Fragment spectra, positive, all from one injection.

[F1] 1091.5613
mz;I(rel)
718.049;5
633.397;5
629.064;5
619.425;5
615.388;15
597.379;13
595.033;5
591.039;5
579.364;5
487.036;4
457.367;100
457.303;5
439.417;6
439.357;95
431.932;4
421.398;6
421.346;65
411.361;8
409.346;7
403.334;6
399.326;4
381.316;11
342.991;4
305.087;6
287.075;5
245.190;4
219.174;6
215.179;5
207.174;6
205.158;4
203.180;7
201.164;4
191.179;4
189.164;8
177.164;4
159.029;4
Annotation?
Ion C53H87O23+, likely [M+H]+ of C53H86O23; structure open. Eluted at 5.1 min.
Peaks:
615.388 C36H55O8+
487.036 C18H15O16+
457.367 C30H49O3+
439.357 C30H47O2+
421.346 C30H45O+
411.361 C29H47O+
409.346 C29H45O+
403.334 C30H43+
381.316 C27H41O+
305.087 C12H17O9+
245.190 C17H25O+
219.174 C15H23O+
215.179 C16H23+
207.174 C14H23O+
205.158 C14H21O+
191.179 C14H23+
159.029 C6H7O5+
Chance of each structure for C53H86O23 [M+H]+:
Kudzusaponin SA3, CC1OC(OC2C(OC3C(OC4CCC5(C)C(CCC6(C)C5CC=C5C7CC(C)(C)C(O)C(OC8OCC(O)C(O)C8O)C7(C)CCC56C)C4(C)CO)OC(C(=O)O)C(O)C3O)OC(CO)C(O)C2O)C(O)C(O)C1O: 0.44
CC1OC(OC2C(OC3C(OC4CCC5(C)C(CCC6(C)C5CC=C5C7CC(C)(COC8OC(CO)C(O)C(O)C8O)CC(O)C7(C)CCC56C)C4(C)CO)OC(C(=O)O)C(O)C3O)OCC(O)C2O)C(O)C(O)C1O: 0.09
CC1OC(OC2C(OC3C(OC4CCC5(C)C(CCC6(C)C5CC=C5C7CC(C)(C)C(OC8OCC(O)C(O)C8O)C(O)C7(C)CCC56C)C4(C)CO)OC(C(=O)O)C(O)C3O)OC(CO)C(O)C2O)C(O)C(O)C1O: 0.03
not listed: 0.44

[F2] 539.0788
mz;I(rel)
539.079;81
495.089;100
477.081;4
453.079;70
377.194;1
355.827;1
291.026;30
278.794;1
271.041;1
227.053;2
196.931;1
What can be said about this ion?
Ion C24H20NaO13+, likely [M+Na]+ of C24H20O13; structure open. Eluted at 5.2 min.
Peaks:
539.079 precursor
495.089 C23H20NaO11+ (loss of CO2)
453.079 C21H18NaO10+ (loss of C3H2O3)
291.026 C15H8NaO5+
Chance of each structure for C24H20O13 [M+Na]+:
O=C(O)CC(=O)OCC1OC(Oc2ccc3c(c2)oc(=O)c2c4ccc(O)cc4oc32)C(O)C(O)C1O (in silico): 0.15
not listed: 0.85

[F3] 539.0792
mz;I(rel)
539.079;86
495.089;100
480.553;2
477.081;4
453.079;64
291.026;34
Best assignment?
Ion C24H20NaO13+, likely [M+Na]+ of C24H20O13; structure open. Eluted at 5.2 min.
Peaks:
539.079 precursor
495.089 C23H20NaO11+ (loss of CO2)
453.079 C21H18NaO10+ (loss of C3H2O3)
291.026 C15H8NaO5+
Chance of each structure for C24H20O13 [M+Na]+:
O=C(O)CC(=O)OCC1OC(Oc2ccc3c(c2)oc(=O)c2c4ccc(O)cc4oc32)C(O)C(O)C1O (in silico): 0.15
not listed: 0.85

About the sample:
Organism listed for the study: Viridiplantae
Mass spectrometer: Orbitrap Fusion
Sample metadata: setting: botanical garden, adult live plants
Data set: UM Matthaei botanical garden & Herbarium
Tags: Plant peptides
